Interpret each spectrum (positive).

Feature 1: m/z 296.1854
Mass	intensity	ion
149.096	1.000	C10H13O+
74.024	0.435	C2H4NO2+
278.175	0.137	C16H24NO3+ loss of H2O
205.159	0.129	C14H21O+ loss of C2H5NO3
150.100	0.112
189.127	0.073	C13H17O+
103.039	0.069	C4H7O3+
89.060	0.030
261.149	0.027
215.144	0.024
279.183	0.023
Call: Ion formula C16H26NO4+; adduct and structure open. Retention 2.5 min.

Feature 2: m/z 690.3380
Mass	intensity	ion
213.124	1.000	C10H17N2O3+
70.065	0.319	C4H8N+
309.132	0.125
116.071	0.094	C5H10NO2+
214.127	0.084
86.096	0.079	C5H12N+
245.095	0.051
126.091	0.021
217.101	0.021
104.053	0.020
Call: Ion formula C30H52N5O11S+; adduct and structure open. Retention 2.4 min.

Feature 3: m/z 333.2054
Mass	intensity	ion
287.200	1.000	C19H27O2+ loss of CH2O2
333.206	0.972	precursor
315.196	0.945	C20H27O3+ loss of H2O
269.190	0.862	C19H25O+ loss of CH2O2 + H2O
95.086	0.623	C7H11+
107.086	0.581	C8H11+
133.101	0.529	C10H13+
81.070	0.475	C6H9+
147.117	0.475	C11H15+
241.195	0.457
105.070	0.455	C8H9+
119.086	0.438	C9H11+
121.101	0.430	C9H13+
109.101	0.415	C8H13+
145.101	0.393	C11H13+
251.180	0.375
315.232	0.374
159.117	0.361	C12H15+
Call: Level 3: related to the [M+H-H2O]+ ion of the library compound, C=C1CCC2C(C)(C(=O)O)CCCC2(C)C1CCC(=CCO)CO, with +O -H2 (+13.9793 Da). (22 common, 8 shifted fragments) That gives C20H29O4+. Treat the relationship as a lead only. Retention 3.2 min.

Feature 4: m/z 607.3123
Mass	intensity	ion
180.102	1.000	C10H14NO2+
303.170	0.444	C17H23N2O3+
257.165	0.250	C16H21N2O+
464.218	0.114	C26H30N3O5+
124.076	0.096	C7H10NO+
181.105	0.088
301.154	0.088	C17H21N2O3+
304.173	0.082
297.123	0.072	C17H17N2O3+
134.096	0.051	C9H12N+
132.081	0.047	C9H10N+
258.167	0.044
420.230	0.036
465.220	0.034
251.155	0.031
315.133	0.031
482.229	0.026
182.081	0.021
Call: C33H43N4O7+; most likely C33H42N4O7 as [M+H]+. No structure assigned. Class: Tetrapyrroles and derivatives. Retention 3.3 min.

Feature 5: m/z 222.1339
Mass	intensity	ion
119.070	1.000	C5H11O3+
200.076	0.895
101.060	0.873	C5H9O2+
87.044	0.605	C4H7O2+
59.050	0.596	C3H7O+
126.091	0.431
191.070	0.284
83.086	0.282	C6H11+
55.055	0.169	C4H7+
149.024	0.164
69.034	0.162	C4H5O+
162.055	0.127
86.060	0.105
179.107	0.088
182.065	0.079
199.997	0.078
120.073	0.073
161.096	0.065
Call: Ion formula C9H20NO5+; adduct and structure open. Retention 2.3 min.

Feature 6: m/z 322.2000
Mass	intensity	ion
164.071	1.000	C9H10NO2+
182.081	0.892	C9H12NO3+
322.201	0.388	precursor
124.076	0.226	C7H10NO+
138.091	0.103	C8H12NO+
222.149	0.088	C13H20NO2+
136.076	0.077	C8H10NO+
204.138	0.075	C13H18NO+
101.060	0.066	C5H9O2+
81.070	0.060	C6H9+
180.102	0.058	C10H14NO2+
195.138	0.054	C12H19O2+
269.190	0.051
213.147	0.050	C12H21O3+
133.101	0.050	C10H13+
196.097	0.050	C10H14NO3+
287.200	0.050
86.096	0.049	C5H12N+
Call: Ion formula C18H28NO4+; adduct and structure open. Retention 2.3 min.

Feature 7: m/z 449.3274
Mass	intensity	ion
413.306	1.000	C27H41O3+ loss of 2 H2O
109.101	0.783	C8H13+
395.295	0.615	C27H39O2+ loss of 3 H2O
95.086	0.610	C7H11+
81.070	0.591	C6H9+
107.086	0.477	C8H11+
147.117	0.448	C11H15+
159.117	0.423	C12H15+
145.101	0.404	C11H13+
431.319	0.391	C27H43O4+ loss of H2O
165.128	0.389	C11H17O+
121.101	0.387	C9H13+
133.101	0.359	C10H13+
175.148	0.355	C13H19+
187.148	0.344	C14H19+
414.309	0.343
93.070	0.323	C7H9+
69.070	0.315
Call: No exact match. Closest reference: 3a,7k-chenodeoxy-cholic-acid, CC(CCC(=O)O)C1CCC2C3C(=O)CC4CC(O)CCC4(C)C3CCC12C ([M+H]+ 391.2843), shifted by +58.0419 (+C3H6O). 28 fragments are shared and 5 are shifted. Ion C27H45O5+, neutral C27H44O5. The link is tentative. Retention 3.6 min.

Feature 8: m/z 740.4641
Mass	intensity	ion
89.060	1.000	C4H9O2+
133.086	0.513	C6H13O3+
180.102	0.318	C10H14NO2+
87.044	0.186	C4H7O2+
177.112	0.141	C8H17O4+
303.168	0.063
305.185	0.050
131.070	0.045	C6H11O3+
90.063	0.043
379.119	0.042
383.205	0.035
181.106	0.033
70.066	0.031
221.139	0.031
86.097	0.030
Call: Ion formula C32H70NO17+; adduct and structure open. Class: Organooxygen compounds. Retention 2.7 min.

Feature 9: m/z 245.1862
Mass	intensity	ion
72.081	1.000	C4H10N+
146.118	0.684	C7H16NO2+ loss of C5H9NO
86.097	0.418	C5H12N+
245.186	0.087	precursor
55.055	0.061	C4H7+
147.121	0.056
163.112	0.050
73.084	0.036
191.107	0.035
185.165	0.034
194.118	0.032
181.123	0.030
56.965	0.029
84.081	0.025	C5H10N+
209.115	0.025
121.101	0.024
186.150	0.023
Call: Level 3: related to the [M+H]+ ion of Valylproline, CC(C)C(N)C(=O)N1CCCC1C(=O)O, with +C2H6 (+30.0470 Da). (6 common, 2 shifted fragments) Formula C12H24N2O3, [M+H]+. The scaffold is a hypothesis. Retention 2.3 min.

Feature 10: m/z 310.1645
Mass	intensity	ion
275.128	1.000	C16H19O4+ loss of H2O + NH3
276.131	0.189
179.070	0.119	C10H11O3+
293.138	0.043	C16H21O5+ loss of NH3
Call: Ion formula probably C16H24NO5+. Retention 3.8 min.

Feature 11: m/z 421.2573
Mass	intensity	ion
385.237	1.000	C24H33O4+ loss of 2 H2O
367.227	0.861	C24H31O3+ loss of 3 H2O
421.260	0.726	precursor
403.248	0.595	C24H35O5+ loss of H2O
349.216	0.518	C24H29O2+ loss of H8O4
95.086	0.397	C7H11+
81.070	0.317	C6H9+
107.085	0.287	C8H11+
189.091	0.269	C12H13O2+
386.240	0.266
145.101	0.258	C11H13+
368.230	0.235
159.117	0.231	C12H15+
321.221	0.231	C23H29O+
93.070	0.228	C7H9+
121.101	0.225	C9H13+
339.233	0.222	C23H31O2+ loss of CH6O4
133.101	0.214	C10H13+
Call: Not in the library, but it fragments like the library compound (CC(CCC(=O)O)C1CCC2C3C(=O)C(O)C4CC(O)CCC4(C)C3CCC12C) offset by +13.9793 = +O -H2. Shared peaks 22, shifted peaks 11. So [M+H]+ of C24H36O6. Treat the relationship as a lead only. Retention 3.3 min.

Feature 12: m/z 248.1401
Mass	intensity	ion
248.139	1.000	precursor
202.134	0.343	C12H16N3+ loss of CH2O2
124.087	0.256	C6H10N3+
134.071	0.209	C7H8N3+
75.027	0.152
231.102	0.136
161.096	0.131	C11H13O+ loss of C2H5N3O
189.091	0.118	C12H13O2+ loss of CH5N3
243.044	0.115
231.138	0.102	C13H17N3O+•
81.070	0.102	C6H9+
86.096	0.101	C5H12N+
133.101	0.092	C10H13+
113.964	0.082
107.086	0.077	C8H11+
203.142	0.074	C12H17N3+•
91.054	0.073	C7H7+
95.086	0.072	C7H11+
Call: C13H18N3O2+; most likely C13H17N3O2 as [M+H]+. No structure assigned. Class: Carboxylic acids and derivatives. Retention 2.6 min.
Candidates for C13H17N3O2 [M+H]+, with the chance of each: 2-(1H-benzimidazol-2-ylamino)-3-methylpentanoic acid, CCC(C)C(Nc1nc2ccccc2[nH]1)C(=O)O, p=0.23; 2-(1H-benzimidazol-2-ylamino)-4-methylpentanoic acid, CC(C)CC(Nc1nc2ccccc2[nH]1)C(=O)O, p=0.11; none of these, p=0.66

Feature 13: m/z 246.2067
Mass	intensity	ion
228.196	1.000	C13H26NO2+ loss of H2O
210.185	0.770	C13H24NO+ loss of 2 H2O
246.206	0.644	precursor
124.087	0.242
191.107	0.156
229.199	0.150
211.189	0.141
95.086	0.112	C7H11+
81.070	0.097	C6H9+
109.101	0.096	C8H13+
175.148	0.087	C13H19+ loss of H9NO3
147.117	0.084	C11H15+ loss of C2H13NO3
69.070	0.079	C5H9+
133.101	0.073	C10H13+
83.086	0.070	C6H11+
119.086	0.069	C9H11+
107.085	0.066	C8H11+
193.123	0.061
Call: C13H28NO3+; most likely C13H27NO3 as [M+H]+. No structure assigned. Retention 2.7 min.

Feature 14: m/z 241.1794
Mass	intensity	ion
121.101	1.000	C9H13+
177.164	0.830	C13H21+ loss of CH2O2 + H2O
95.086	0.584	C7H11+
205.159	0.544	C14H21O+ loss of 2 H2O
187.148	0.461	C14H19+ loss of 3 H2O
93.070	0.448	C7H9+
81.070	0.442	C6H9+
107.085	0.387	C8H11+
223.170	0.362	C14H23O2+ loss of H2O
109.101	0.339	C8H13+
135.117	0.318	C10H15+
67.055	0.260	C5H7+
55.055	0.244	C4H7+
69.070	0.235	C5H9+
163.148	0.176	C12H19+ loss of C2H6O3
145.101	0.170	C11H13+ loss of C3H12O3
97.101	0.166	C7H13+
79.054	0.163	C6H7+
Call: Ion formula C14H25O3+; adduct and structure open. Retention 3.0 min.

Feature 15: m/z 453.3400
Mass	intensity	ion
95.086	1.000	C7H11+
109.101	0.985	C8H13+
121.101	0.936	C9H13+
107.086	0.914	C8H11+
81.070	0.856	C6H9+
383.258	0.816	C25H35O3+ loss of C5H10
133.101	0.810	C10H13+
93.070	0.788	C7H9+
145.102	0.778	C11H13+
159.117	0.750	C12H15+
173.133	0.729	C13H17+
171.117	0.718	C13H15+
147.117	0.650	C11H15+
135.117	0.633	C10H15+
157.101	0.631	C12H13+
119.086	0.630	C9H11+
180.102	0.604
127.112	0.600	C8H15O+
Call: Ion formula C30H45O3+; adduct and structure open. Retention 3.3 min.

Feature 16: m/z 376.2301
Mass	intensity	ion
340.212	1.000	C18H30NO5+ loss of 2 H2O
358.221	0.951	C18H32NO6+ loss of H2O
359.183	0.429
128.071	0.394	C6H10NO2+
107.085	0.380	C8H11+
146.081	0.375	C6H12NO3+
81.070	0.372	C6H9+
121.101	0.365	C9H13+
95.086	0.358	C7H11+
359.224	0.339
322.202	0.282	C18H28NO4+ loss of 3 H2O
341.214	0.277
145.102	0.275	C11H13+
109.101	0.270	C8H13+
149.133	0.266	C11H17+
133.101	0.263	C10H13+
331.135	0.260
159.117	0.259	C12H15+
Call: C18H34NO7+; most likely C18H33NO7 as [M+H]+. No structure assigned. Retention 3.1 min.

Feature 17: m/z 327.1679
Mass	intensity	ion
202.084	1.000	C10H13NNaO2+
148.073	0.364	C7H11NNaO+
327.168	0.322	precursor
203.087	0.096
291.194	0.092
192.065	0.084	C10H10NO3+
95.086	0.076	C7H11+
81.070	0.072	C6H9+
119.086	0.059	C9H11+
121.101	0.059	C9H13+
93.070	0.055	C7H9+
107.086	0.053	C8H11+
123.081	0.052	C8H11O+
145.101	0.051	C11H13+
126.091	0.049	C7H12NO+
184.074	0.049	C10H11NNaO+
98.984	0.047
273.184	0.046
Call: Ion formula C17H24N2NaO3+; adduct and structure open. This ion alone may not settle the call. Retention 2.8 min.

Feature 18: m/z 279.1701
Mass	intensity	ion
86.097	1.000	C5H12N+
149.023	0.397	C8H5O3+
120.081	0.353	C8H10N+
69.034	0.186
166.086	0.134	C9H12NO2+
87.044	0.094
57.070	0.076
279.167	0.068
95.086	0.064	C7H11+
84.081	0.055	C5H10N+
87.100	0.043
150.027	0.040
261.111	0.039
70.065	0.038	C4H8N+
107.085	0.038
141.055	0.037
121.084	0.034
81.070	0.033	C6H9+
Call: [M+H]+ of C15H22N2O3. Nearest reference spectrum H-Leu-Phe-OH, CC(C)CC(N)C(=O)NC(Cc1ccccc1)C(=O)O; the fit is partial, so an isomer is as likely. Retention 2.3 min.

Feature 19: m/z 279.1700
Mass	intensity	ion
86.097	1.000	C5H12N+
149.024	0.160	C8H5O3+
166.087	0.123	C9H12NO2+
120.081	0.081	C8H10N+
126.091	0.071	C7H12NO+
87.100	0.052
279.169	0.051	precursor
187.089	0.050
196.094	0.047
83.086	0.042	C6H11+
261.149	0.038
231.113	0.035
57.070	0.034
84.081	0.030
112.076	0.027
95.086	0.027
81.070	0.026
69.070	0.024
Call: C15H23N2O3+; most likely C15H22N2O3 as [M+H]+. No structure assigned. Retention 2.7 min.
Candidates for C15H22N2O3 [M+H]+, with the chance of each: H-Ile-Phe, CCC(C)C(N)C(=O)NC(Cc1ccccc1)C(=O)O, p=0.17; H-Leu-Phe-OH, CC(C)CC(N)C(=O)NC(Cc1ccccc1)C(=O)O, p=0.06; none of these, p=0.77

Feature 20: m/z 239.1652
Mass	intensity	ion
221.154	1.000	C14H21O2+ loss of H2O
193.159	0.696	C13H21O+ loss of CH2O2
119.086	0.595	C9H11+
239.163	0.525	precursor
175.148	0.442	C13H19+ loss of CH2O2 + H2O
161.132	0.394	C12H17+ loss of C2H6O3
69.070	0.391	C5H9+
95.086	0.387	C7H11+
97.065	0.353	C6H9O+
133.101	0.332	C10H13+
93.070	0.315	C7H9+
67.055	0.312	C5H7+
81.070	0.297	C6H9+
113.060	0.260	C6H9O2+
105.070	0.254	C8H9+
109.101	0.251	C8H13+
203.143	0.244	C14H19O+ loss of 2 H2O
87.044	0.230	C4H7O2+
Call: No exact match. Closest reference: 1-methyl-4-(6-methylhept-5-en-2-yl)-2,3-dioxabicyclo[2.2.2]oct-5-ene, CC(C)=CCCC(C)C12C=CC(C)(CC1)OO2 ([M+H]+ 237.1849), shifted by +1.9793 (+O -CH2). 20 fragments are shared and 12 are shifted. That gives C14H22O3 ([M+H]+). The formula is firmer than the structure. Retention 3.2 min.

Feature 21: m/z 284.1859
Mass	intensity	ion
266.175	1.000	C15H24NO3+ loss of H2O
284.185	0.500	precursor
267.178	0.225
261.064	0.197
248.165	0.192	C15H22NO2+ loss of 2 H2O
116.071	0.124	C5H10NO2+
70.066	0.118	C4H8N+
203.106	0.099	C13H15O2+ loss of C2H11NO2
81.070	0.082	C6H9+
249.113	0.082
175.028	0.081
74.060	0.079	C3H8NO+
107.086	0.079	C8H11+
214.098	0.078
56.965	0.077
93.070	0.077	C7H9+
201.044	0.076
179.023	0.073
Call: Ion formula C15H26NO4+; adduct and structure open. Retention 2.2 min.

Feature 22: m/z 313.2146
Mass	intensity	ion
313.215	1.000	precursor
267.174	0.324	C19H23O+ loss of C2H6O
95.086	0.294	C7H11+
81.070	0.271	C6H9+
267.210	0.232	C20H27+ loss of CH2O2
145.101	0.211	C11H13+
121.101	0.206	C9H13+
93.070	0.201	C7H9+
107.086	0.199	C8H11+
161.133	0.190	C12H17+
159.117	0.189	C12H15+
109.101	0.189	C8H13+
119.086	0.185	C9H11+
173.132	0.184	C13H17+
249.164	0.178	C19H21+ loss of C2H8O2
295.205	0.169	C21H27O+ loss of H2O
105.070	0.163	C8H9+
147.117	0.162	C11H15+
Call: Ion formula C21H29O2+; adduct and structure open. Retention 3.9 min.

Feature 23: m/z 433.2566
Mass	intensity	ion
95.086	1.000	C7H11+
81.070	0.991	C6H9+
109.101	0.983	C8H13+
416.247	0.910
107.086	0.782	C8H11+
397.314	0.756
145.101	0.712	C11H13+
121.101	0.686	C9H13+
159.117	0.657	C12H15+
266.102	0.656
133.101	0.636	C10H13+
93.070	0.613	C7H9+
157.101	0.594	C12H13+
119.085	0.546	C9H11+
147.117	0.543	C11H15+
308.112	0.528
99.080	0.517	C6H11O+
379.302	0.484
Call: Ion formula C25H37O6+; adduct and structure open. Retention 3.4 min.

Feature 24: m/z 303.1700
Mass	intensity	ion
303.170	1.000	precursor
243.149	0.907	C15H19N2O+ loss of C2H4O2
244.153	0.174
166.086	0.150	C9H12NO2+
148.076	0.065	C9H10NO+
230.142	0.057
124.076	0.053	C7H10NO+
180.102	0.050	C10H14NO2+
285.158	0.043	C17H21N2O2+ loss of H2O
287.139	0.032
95.086	0.030
249.186	0.030
107.086	0.029
267.150	0.028
133.102	0.027
226.123	0.026
228.126	0.026
147.117	0.026
Call: Ion formula C17H23N2O3+; adduct and structure open. Retention 3.9 min.

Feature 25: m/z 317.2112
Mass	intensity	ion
317.211	1.000	precursor
193.123	0.488	C12H17O2+
149.096	0.390	C10H13O+
81.070	0.373	C6H9+
147.117	0.360	C11H15+
95.086	0.357	C7H11+
253.195	0.357	C19H25+ loss of CH2O2 + H2O
271.206	0.342	C19H27O+ loss of CH2O2
237.185	0.286	C15H25O2+ loss of C5H4O
299.200	0.250	C20H27O2+ loss of H2O
109.101	0.234	C8H13+
133.101	0.234	C10H13+
107.086	0.208	C8H11+
121.101	0.193	C9H13+
263.164	0.191	C16H23O3+ loss of C4H6
123.117	0.182	C9H15+
145.101	0.171	C11H13+
265.180	0.166	C16H25O3+ loss of C4H4
Call: Ion formula C20H29O3+; adduct and structure open. Retention 3.9 min.

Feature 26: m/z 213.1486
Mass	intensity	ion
135.117	1.000	C10H15+ loss of C2H6O3
195.138	0.122	C12H19O2+ loss of H2O
136.120	0.121
195.101	0.110
177.128	0.106	C12H17O+ loss of 2 H2O
133.101	0.100	C10H13+ loss of C2H8O3
93.070	0.099	C7H9+
149.132	0.091	C11H17+ loss of CH2O2 + H2O
107.086	0.080	C8H11+
126.091	0.071
194.117	0.065
209.061	0.061
79.054	0.060	C6H7+
83.086	0.057	C6H11+
149.096	0.057	C10H13O+ loss of C2H8O2
177.092	0.048
69.070	0.046	C5H9+
125.060	0.044	C7H9O2+ loss of C5H12O
Call: Ion formula C12H21O3+; adduct and structure open. Retention 2.2 min.

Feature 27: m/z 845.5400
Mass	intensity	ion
351.233	1.000	C24H31O2+
387.253	0.845	C24H35O4+
405.264	0.672	C24H37O5+
333.221	0.527	C24H29O+
369.242	0.521	C24H33O3+
209.133	0.251	C16H17+
315.210	0.199	C24H27+
352.236	0.199
406.267	0.161
389.270	0.157	C24H37O4+
353.248	0.136	C24H33O2+
371.258	0.135	C24H35O3+
227.143	0.132	C16H19O+
370.246	0.129
407.280	0.125	C24H39O5+
388.255	0.120
285.185	0.118	C19H25O2+
334.224	0.105
Call: Ion formula C48H77O12+; adduct and structure open. Retention 3.5 min.

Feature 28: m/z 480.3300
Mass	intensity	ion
427.283	1.000	C27H39O4+ loss of 2 H2O + NH3
409.272	0.968	C27H37O3+ loss of H9NO3
445.294	0.676	C27H41O5+ loss of H2O + NH3
75.027	0.646
109.101	0.516	C8H13+
95.086	0.507	C7H11+
107.086	0.484	C8H11+
391.262	0.429	C27H35O2+ loss of H11NO4
159.117	0.421	C12H15+
145.101	0.376	C11H13+
119.086	0.370	C9H11+
81.070	0.368	C6H9+
140.069	0.361
133.101	0.347	C10H13+
157.101	0.336	C12H13+
147.117	0.321	C11H15+
267.174	0.294
121.101	0.293	C9H13+
Call: Ion formula C27H46NO6+; adduct and structure open. Retention 3.8 min.

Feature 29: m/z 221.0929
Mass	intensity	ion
221.092	1.000	precursor
161.071	0.447	C9H9N2O+ loss of C2H4O2
175.087	0.059	C10H11N2O+ loss of CH2O2
162.075	0.051
203.082	0.043	C11H11N2O2+ loss of H2O
90.977	0.026
176.071	0.020	C10H10NO2+ loss of CH3NO
87.044	0.018	C4H7O2+
120.081	0.014
175.147	0.014
84.081	0.010
148.063	0.010
121.101	0.010
56.965	0.009
81.070	0.009
83.049	0.009
Call: C11H13N2O3+; most likely C11H12N2O3 as [M+H]+. No structure assigned. Retention 2.2 min.

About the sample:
Organism: Rattus norvegicus
Acquired on: Q Exactive
Study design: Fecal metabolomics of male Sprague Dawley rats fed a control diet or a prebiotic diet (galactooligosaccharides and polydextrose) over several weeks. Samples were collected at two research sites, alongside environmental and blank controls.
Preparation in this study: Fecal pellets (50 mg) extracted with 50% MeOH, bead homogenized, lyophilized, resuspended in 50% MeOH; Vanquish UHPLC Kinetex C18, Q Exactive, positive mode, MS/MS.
Material: feces
Project: ONR RatStudy
